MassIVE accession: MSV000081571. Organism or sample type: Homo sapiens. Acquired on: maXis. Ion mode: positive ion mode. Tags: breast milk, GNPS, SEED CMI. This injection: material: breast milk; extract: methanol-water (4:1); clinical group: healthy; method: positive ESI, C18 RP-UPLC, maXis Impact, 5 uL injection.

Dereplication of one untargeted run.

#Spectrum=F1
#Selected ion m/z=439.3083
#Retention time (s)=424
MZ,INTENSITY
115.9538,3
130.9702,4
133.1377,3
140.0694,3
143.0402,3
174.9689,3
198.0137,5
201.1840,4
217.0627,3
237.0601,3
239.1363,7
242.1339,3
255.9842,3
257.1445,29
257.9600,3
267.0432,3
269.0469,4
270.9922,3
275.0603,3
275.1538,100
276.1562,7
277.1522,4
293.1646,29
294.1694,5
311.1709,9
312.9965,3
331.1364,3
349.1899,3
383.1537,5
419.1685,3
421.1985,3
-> Unknown.

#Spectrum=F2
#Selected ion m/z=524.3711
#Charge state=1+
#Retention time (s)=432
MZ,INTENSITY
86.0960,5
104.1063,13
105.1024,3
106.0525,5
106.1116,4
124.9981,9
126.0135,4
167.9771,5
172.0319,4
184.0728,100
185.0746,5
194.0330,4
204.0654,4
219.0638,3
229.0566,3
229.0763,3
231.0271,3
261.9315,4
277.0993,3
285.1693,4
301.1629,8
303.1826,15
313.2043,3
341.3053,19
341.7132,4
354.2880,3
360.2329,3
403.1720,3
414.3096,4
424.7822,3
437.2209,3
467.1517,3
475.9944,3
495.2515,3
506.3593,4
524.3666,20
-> lysophosphatidylcholine; LPC 18:0; C26H54NO7P; [M+H]+.
Peak formulas, by exact mass: 86.0960 C5H12N+; 104.1063 C5H14NO+; 184.0728 C5H15NO4P+; 341.3053 C21H41O3+ (C5H14NO4P lost); 506.3593 C26H53NO6P+ (H2O lost); 524.3666 precursor

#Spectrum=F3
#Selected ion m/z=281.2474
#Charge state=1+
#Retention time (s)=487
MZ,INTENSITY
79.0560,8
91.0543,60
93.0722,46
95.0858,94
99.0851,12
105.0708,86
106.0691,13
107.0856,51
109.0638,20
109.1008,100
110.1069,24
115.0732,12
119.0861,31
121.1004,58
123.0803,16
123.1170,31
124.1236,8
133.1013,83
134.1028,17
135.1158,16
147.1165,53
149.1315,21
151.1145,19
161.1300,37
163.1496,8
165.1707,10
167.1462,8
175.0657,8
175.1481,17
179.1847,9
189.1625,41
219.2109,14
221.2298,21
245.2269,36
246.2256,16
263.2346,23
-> Ion formula C18H33O2+; adduct and structure open.
Peak formulas, by exact mass: 91.0543 C7H7+ (C11H26O2 lost); 95.0858 C7H11+ (C11H22O2 lost); 105.0708 C8H9+ (C10H24O2 lost); 107.0856 C8H11+ (C10H22O2 lost); 109.0638 C7H9O+ (C11H24O lost); 109.1008 C8H13+ (C10H20O2 lost); 119.0861 C9H11+ (C9H22O2 lost); 121.1004 C9H13+ (C9H20O2 lost); 123.0803 C8H11O+ (C10H22O lost); 123.1170 C9H15+ (C9H18O2 lost); 133.1013 C10H13+ (C8H20O2 lost); 135.1158 C10H15+ (C8H18O2 lost); 147.1165 C11H15+ (C7H18O2 lost); 149.1315 C11H17+ (C7H16O2 lost); 219.2109 C16H27+ (C2H6O2 lost); 245.2269 C18H29+ (2 H2O lost)

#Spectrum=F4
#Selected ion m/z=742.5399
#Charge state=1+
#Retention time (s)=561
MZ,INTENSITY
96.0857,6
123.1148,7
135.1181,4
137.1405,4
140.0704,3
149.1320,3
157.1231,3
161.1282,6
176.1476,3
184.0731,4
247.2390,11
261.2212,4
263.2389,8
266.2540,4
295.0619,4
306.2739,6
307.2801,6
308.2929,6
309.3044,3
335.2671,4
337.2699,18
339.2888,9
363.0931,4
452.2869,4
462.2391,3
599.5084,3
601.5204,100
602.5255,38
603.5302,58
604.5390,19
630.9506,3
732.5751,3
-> PE 36:3, C41H76NO8P, [M+H]+; phosphatidylethanolamine by its class-specific fragments. Sum composition; the individual chains are not resolved.
Peak formulas, by exact mass: 261.2212 C18H29O+; 339.2888 C21H39O3+; 601.5204 C39H69O4+ (C2H8NO4P lost)

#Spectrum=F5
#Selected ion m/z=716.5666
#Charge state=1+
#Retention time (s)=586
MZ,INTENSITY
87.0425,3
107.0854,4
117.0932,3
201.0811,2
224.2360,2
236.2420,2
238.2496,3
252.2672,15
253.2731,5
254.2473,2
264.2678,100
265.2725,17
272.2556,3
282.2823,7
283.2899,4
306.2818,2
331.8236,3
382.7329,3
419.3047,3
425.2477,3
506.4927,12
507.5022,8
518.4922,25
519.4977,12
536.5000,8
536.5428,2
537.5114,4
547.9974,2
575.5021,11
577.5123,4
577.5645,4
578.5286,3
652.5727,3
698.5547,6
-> C40H78NO9+; most likely C40H77NO9 as [M+H]+. No structure assigned.
Peak formulas, by exact mass: 252.2672 C17H34N+; 264.2678 C18H34N+; 506.4927 C33H64NO2+; 518.4922 C34H64NO2+ (C6H14O7 lost); 575.5021 C37H67O4+ (C3H11NO5 lost); 698.5547 C40H76NO8+ (H2O lost)

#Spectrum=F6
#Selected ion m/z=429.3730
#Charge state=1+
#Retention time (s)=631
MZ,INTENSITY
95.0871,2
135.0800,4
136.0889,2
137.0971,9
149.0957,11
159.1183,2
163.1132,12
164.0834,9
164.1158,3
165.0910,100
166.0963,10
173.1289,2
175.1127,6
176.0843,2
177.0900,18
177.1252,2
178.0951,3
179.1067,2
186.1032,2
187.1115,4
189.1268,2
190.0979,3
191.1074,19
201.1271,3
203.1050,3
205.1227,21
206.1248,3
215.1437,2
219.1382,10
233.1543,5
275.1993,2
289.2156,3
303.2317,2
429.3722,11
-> Ion formula C29H49O2+; adduct and structure open. Class: Prenol lipids.
Ranked candidates for C29H48O2 [M+H]+: Cc1c(C)c2c(c(C)c1O)CCC(C)(C=CCC(C)CCCC(C)CCCC(C)C)O2, p=0.26; other, p=0.74
Peak formulas, by exact mass: 135.0800 C9H11O+; 149.0957 C10H13O+; 165.0910 C10H13O2+; 175.1127 C12H15O+; 177.0900 C11H13O2+; 191.1074 C12H15O2+; 205.1227 C13H17O2+; 219.1382 C14H19O2+; 233.1543 C15H21O2+ (C14H28 lost); 429.3722 precursor
